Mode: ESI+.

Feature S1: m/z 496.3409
mz[86.097] = 201 = C5H12N+
mz[104.108] = 779 = C5H14NO+
mz[125.000] = 75 = C2H6O4P+
mz[184.074] = 999 = C5H15NO4P+
mz[313.275] = 32
mz[478.330] = 86
mz[496.341] = 170 = precursor
Result: Lipid: LPC 16:0 (C24H50NO7P, [M+H]+). RT 344 s.

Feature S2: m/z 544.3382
mz[83.086] = 11 = C6H11+
mz[86.097] = 143 = C5H12N+
mz[95.086] = 14 = C7H11+
mz[104.108] = 999 = C5H14NO+
mz[146.982] = 185 = C2H5NaO4P+
mz[339.290] = 86 = C19H40NaO3+
mz[441.239] = 15 = C21H39NaO6P+
mz[485.265] = 576
mz[544.338] = 152 = precursor
Result: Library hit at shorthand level: LPC 18:1 | C26H52NO7P | [M+Na]+. RT 357 s.

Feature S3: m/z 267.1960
mz[81.071] = 147 = C6H9+
mz[85.065] = 219 = C5H9O+
mz[91.055] = 571 = C7H7+
mz[95.086] = 111 = C7H11+
mz[125.060] = 84 = C7H9O2+
mz[147.117] = 101 = C11H15+
mz[165.128] = 113 = C11H17O+
mz[202.896] = 130
mz[220.906] = 203
mz[225.185] = 103 = C14H25O2+ loss of C2H2O
mz[226.123] = 290
mz[239.200] = 70
mz[249.185] = 104
mz[267.196] = 999 = precursor
Result: The ion is C16H27O3+. Estimated probability 0.97. RT 301 s.
Structure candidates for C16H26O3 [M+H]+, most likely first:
- 4,7-dimethyl-9-(oxan-2-yloxy)nona-4,7-dienal, CC(=CCOC1CCCCO1)CC=C(C)CCC=O (0.05)
- other (0.95)

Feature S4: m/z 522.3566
mz[86.097] = 195 = C5H12N+
mz[104.108] = 861 = C5H14NO+
mz[125.000] = 85 = C2H6O4P+
mz[184.074] = 999 = C5H15NO4P+
mz[339.290] = 24
mz[504.346] = 84
mz[522.356] = 209 = precursor
Result: lysophosphatidylcholine; LPC 18:1; C26H52NO7P; [M+H]+. RT 360 s.

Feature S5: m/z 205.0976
mz[90.948] = 17
mz[105.935] = 36
mz[118.066] = 125 = C8H8N+ loss of C3H5NO2
mz[128.951] = 69
mz[132.081] = 56 = C9H10N+ loss of C2H3NO2
mz[135.946] = 27
mz[144.081] = 149 = C10H10N+ loss of CH3NO2
mz[146.060] = 907 = C9H8NO+ loss of C2H5NO
mz[146.961] = 24
mz[159.092] = 98 = C10H11N2+ loss of CH2O2
mz[163.941] = 137
mz[170.060] = 54 = C11H8NO+ loss of H2O + NH3
mz[181.951] = 25
mz[188.071] = 999 = C11H10NO2+ loss of NH3
Result: Putatively Tryptophan (C11H12N2O2, [M+H]+): NC(Cc1c[nH]c2ccccc12)C(=O)O The isomer O=C(O)CNCc1c[nH]c2ccccc12 fits about as well. RT 118 s.

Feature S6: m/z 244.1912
mz[81.071] = 103 = C6H9+
mz[83.086] = 79 = C6H11+
mz[93.071] = 38
mz[95.086] = 74 = C7H11+
mz[97.102] = 53 = C7H13+
mz[107.086] = 66 = C8H11+
mz[121.102] = 60 = C9H13+
mz[163.148] = 164 = C12H19+ loss of CH7NO3
mz[173.133] = 51 = C13H17+ loss of H9NO3
mz[180.175] = 335 = C12H22N+ loss of CH2O2 + H2O
mz[181.159] = 66 = C12H21O+ loss of CH5NO2
mz[198.186] = 43 = C12H24NO+ loss of CH2O2
mz[208.170] = 127 = C13H22NO+ loss of 2 H2O
mz[226.181] = 999 = C13H24NO2+ loss of H2O
Result: Ion C13H26NO3+, likely [M+H]+ of C13H25NO3; structure open. Estimated probability 0.99. RT 260 s.
Structure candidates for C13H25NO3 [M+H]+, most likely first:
- 13-amino-13-oxotridecanoic acid, NC(=O)CCCCCCCCCCCC(=O)O (in silico) (0.21)
- other (0.79)

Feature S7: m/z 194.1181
mz[100.040] = 15
mz[107.050] = 91 = C7H7O+ loss of C4H9NO
mz[134.060] = 305 = C8H8NO+ loss of C3H8O
mz[135.044] = 722 = C8H7O2+ loss of C3H9N
mz[152.071] = 279 = C8H10NO2+ loss of C3H6
mz[176.070] = 8
mz[194.118] = 999 = precursor
Result: The ion is C11H16NO2+. Estimated probability 1.00. RT 166 s.
Structure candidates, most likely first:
- isoproterenol, CC(C)NCC(O)c1ccc(O)c(O)c1 as [M+H-H2O]+ (0.14)
- 2-phenyl-2-(propan-2-ylamino)acetic acid, CC(C)NC(C(=O)O)c1ccccc1 as [M+H]+ (0.06)
- (4-carboxyphenyl)methyl-trimethylazanium, C[N+](C)(C)Cc1ccc(C(=O)O)cc1 as [M]+ (0.05)
- 2-phenyl-2-(propylamino)acetic acid, CCCNC(C(=O)O)c1ccccc1 as [M+H]+ (0.04)
- other (0.71)

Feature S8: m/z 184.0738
mz[77.009] = 6
mz[86.097] = 533 = C5H12N+ loss of H3PO4
mz[98.985] = 34 = H4O4P+ loss of C5H11N
mz[101.951] = 23
mz[104.108] = 21
mz[113.964] = 22
mz[114.966] = 15
mz[119.961] = 10
mz[125.000] = 411 = C2H6O4P+ loss of C3H9N
mz[126.956] = 16
mz[144.967] = 7
mz[161.011] = 13
mz[184.074] = 999 = precursor
Result: Best structure, with high confidence: Phosphocholine, C[N+](C)(C)CCOP(=O)([O-])O (C5H15NO4P, [M]+). Estimated probability 0.95. RT 45 s.
Structure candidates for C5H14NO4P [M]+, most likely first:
- Phosphocholine, C[N+](C)(C)CCOP(=O)([O-])O (0.95)
- other (0.05)

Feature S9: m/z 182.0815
mz[91.055] = 124 = C7H7+ loss of C2H5NO3
mz[95.050] = 50 = C6H7O+ loss of C3H5NO2
mz[119.050] = 272 = C8H7O+ loss of CH5NO2
mz[121.065] = 11
mz[123.044] = 415 = C7H7O2+ loss of C2H5NO
mz[136.076] = 999 = C8H10NO+ loss of CH2O2
mz[137.046] = 44
mz[147.044] = 211 = C9H7O2+ loss of H2O + NH3
mz[165.055] = 372 = C9H9O3+ loss of NH3
mz[182.081] = 30 = precursor
Result: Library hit: Tyrosine; C9H11NO3; [M+H]+; NC(Cc1ccc(O)cc1)C(=O)O. RT 47 s.

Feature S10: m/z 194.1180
mz[76.979] = 6
mz[107.049] = 70 = C7H7O+ loss of C4H9NO
mz[135.044] = 612 = C8H7O2+ loss of C3H9N
mz[141.971] = 14
mz[152.071] = 171 = C8H10NO2+ loss of C3H6
mz[170.973] = 8
mz[194.118] = 999 = precursor
Result: The ion is C11H16NO2+. Estimated probability 0.99. RT 99 s.
Structure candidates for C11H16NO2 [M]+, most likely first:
- (4-carboxyphenyl)methyl-trimethylazanium, C[N+](C)(C)Cc1ccc(C(=O)O)cc1 (0.15)
- C[N+](C)(C)CC(=O)c1ccc(O)cc1 (in silico) (0.07)
- other (0.78)

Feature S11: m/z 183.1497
mz[83.050] = 87 = C5H7O+
mz[84.082] = 26
mz[84.961] = 24
mz[85.065] = 94 = C5H9O+ loss of C5H10N2
mz[100.076] = 799 = C5H10NO+ loss of C5H9N
mz[100.957] = 50
mz[113.964] = 319
mz[118.968] = 174
mz[131.974] = 49
mz[141.959] = 78
mz[141.984] = 59
mz[156.139] = 999 = C9H18NO+ loss of HCN
mz[159.970] = 27
mz[183.149] = 193 = precursor
Result: Ion C10H19N2O+, likely [M+H]+ of C10H18N2O; structure open. Estimated probability 0.95. RT 245 s.

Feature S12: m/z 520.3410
mz[86.097] = 200 = C5H12N+
mz[104.108] = 846 = C5H14NO+
mz[125.000] = 90 = C2H6O4P+
mz[184.074] = 999 = C5H15NO4P+
mz[258.111] = 12
mz[337.274] = 13
mz[502.330] = 83
mz[520.341] = 173 = precursor
Result: LPC 18:2, C26H50NO7P, [M+H]+; lysophosphatidylcholine by its class-specific fragments. RT 330 s.

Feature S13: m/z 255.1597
mz[95.086] = 44 = C7H11+
mz[109.102] = 189 = C8H13+
mz[111.081] = 30
mz[125.097] = 42 = C8H13O+
mz[135.081] = 31
mz[137.096] = 72 = C9H13O+
mz[139.076] = 123 = C8H11O2+
mz[149.133] = 133 = C11H17+
mz[151.148] = 135 = C11H19+
mz[167.143] = 110 = C11H19O+ loss of C3H4O3
mz[191.144] = 37
mz[193.159] = 43 = C13H21O+ loss of CH2O3
mz[195.138] = 999 = C12H19O2+ loss of C2H4O2
mz[255.159] = 81 = precursor
Result: Ion C14H23O4+, likely [M+H]+ of C14H22O4; structure open. Estimated probability 0.91. RT 288 s.

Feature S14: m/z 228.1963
mz[81.071] = 449 = C6H9+
mz[83.086] = 324 = C6H11+
mz[95.086] = 999 = C7H11+
mz[97.102] = 243 = C7H13+
mz[105.936] = 217
mz[109.102] = 624 = C8H13+
mz[116.952] = 199
mz[119.086] = 184 = C9H11+
mz[128.951] = 338
mz[133.102] = 205 = C10H13+ loss of C3H13NO2
mz[163.941] = 700
mz[163.965] = 248
mz[175.149] = 692 = C13H19+ loss of 2 H2O + NH3
mz[193.159] = 225 = C13H21O+ loss of H2O + NH3
Result: The ion is C13H26NO2+. Likely class: Fatty Acyls. Estimated probability 1.00. RT 278 s.

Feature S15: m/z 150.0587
mz[84.045] = 39
mz[85.029] = 36
mz[87.027] = 124 = C4H7S+ loss of CH5NO2
mz[99.004] = 37
mz[102.056] = 290 = C4H8NO2+ loss of CH4S
mz[104.053] = 999 = C4H10NS+ loss of CH2O2
mz[105.001] = 14
mz[105.038] = 16
mz[105.936] = 28
mz[122.020] = 135
mz[123.945] = 16
mz[132.004] = 53
mz[133.032] = 797 = C5H9O2S+ loss of NH3
mz[150.058] = 120 = precursor
Result: Best structure, with high confidence: Methionine, CSCCC(N)C(=O)O (C5H11NO2S, [M+H]+). Estimated probability 0.91. RT 41 s.
Structure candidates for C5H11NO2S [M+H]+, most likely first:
- Methionine, CSCCC(N)C(=O)O (0.91)
- other (0.09)

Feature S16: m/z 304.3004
mz[90.977] = 5
mz[91.055] = 494 = C7H7+
mz[208.883] = 7
mz[212.238] = 264 = C14H30N+ loss of C7H8
mz[255.158] = 6
mz[304.300] = 999 = precursor
Result: [M]+ of C21H38N: Benzododecinium, CCCCCCCCCCCC[N+](C)(C)Cc1ccccc1, or an isomer much like it. Estimated probability 0.97. RT 300 s.
Structure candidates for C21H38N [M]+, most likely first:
- Benzododecinium, CCCCCCCCCCCC[N+](C)(C)Cc1ccccc1 (0.97)
- other (0.03)

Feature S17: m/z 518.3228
mz[76.913] = 16
mz[76.917] = 21
mz[85.102] = 14 = C6H13+
mz[86.097] = 131 = C5H12N+
mz[104.108] = 999 = C5H14NO+
mz[146.982] = 163 = C2H5NaO4P+
mz[195.208] = 15
mz[307.665] = 35
mz[307.696] = 21
mz[313.274] = 107
mz[459.249] = 634
mz[518.324] = 171 = precursor
Result: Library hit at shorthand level: LPC 16:0 | C24H50NO7P | [M+Na]+. RT 345 s.

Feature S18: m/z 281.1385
mz[81.034] = 44 = C5H5O+
mz[83.050] = 116 = C5H7O+
mz[85.029] = 117 = C4H5O2+
mz[87.045] = 26
mz[91.040] = 51 = C3H7O3+
mz[91.055] = 26
mz[99.045] = 29
mz[105.071] = 19
mz[107.086] = 566 = C8H11+
mz[111.044] = 80 = C6H7O2+
mz[119.086] = 73 = C9H11+
mz[129.055] = 93 = C6H9O3+
mz[135.081] = 999 = C9H11O+
mz[147.065] = 64 = C6H11O4+
Result: The ion is C15H21O5+. Estimated probability 0.99. RT 317 s.
Structure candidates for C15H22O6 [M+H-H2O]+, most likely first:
- Cc1ccc(C2OC(CO)C(O)C(C(O)CO)O2)cc1C (0.09)
- Cc1ccc(C2OCC(O)C(C(O)C(O)CO)O2)c(C)c1 (0.05)
- other (0.86)

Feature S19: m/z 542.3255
mz[86.097] = 212 = C5H12N+
mz[91.055] = 13
mz[104.108] = 828 = C5H14NO+
mz[125.000] = 87 = C2H6O4P+
mz[184.074] = 999 = C5H15NO4P+
mz[258.111] = 10
mz[524.315] = 56 = C28H47NO6P+ loss of H2O
mz[542.325] = 131 = precursor
Result: [M+H]+ of LPC 20:5, C28H48NO7P (rule-based lipid annotation). RT 313 s.

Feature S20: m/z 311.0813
mz[92.050] = 156 = C6H6N+ from *c1ccc(N)cc1
mz[93.058] = 9
mz[108.045] = 306 = C6H6NO+
mz[110.061] = 20 = C6H8NO+
mz[127.051] = 21 = C5H7N2O2+
mz[154.061] = 32 = C6H8N3O2+ from *Nc1cc(OC)nc(OC)n1
mz[155.069] = 42
mz[156.012] = 560 = C6H6NO2S+ from *S(=O)(=O)c1ccc(N)cc1
mz[156.077] = 664 = C6H10N3O2+ from *Nc1cc(OC)nc(OC)n1
mz[173.059] = 34
mz[218.023] = 116 = C6H8N3O4S+ from *S(=O)(=O)Nc1cc(OC)nc(OC)n1
mz[230.080] = 31
mz[245.104] = 194 = C12H13N4O2+ loss of H2O2S
mz[311.081] = 999 = precursor
Result: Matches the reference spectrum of Sulfadimethoxine. Formula C12H14N4O4S, ion [M+H]+, structure COc1cc(NS(=O)(=O)c2ccc(N)cc2)nc(OC)n1. RT 243 s.

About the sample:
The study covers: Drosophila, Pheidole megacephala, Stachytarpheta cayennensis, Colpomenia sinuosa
Mass spectrometer: Q Exactive
Material: insect
Extract: methanol-water (4:1)
Method: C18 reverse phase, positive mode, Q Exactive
Latitude and longitude as deposited: 21.64 N, 158.06 W
Project: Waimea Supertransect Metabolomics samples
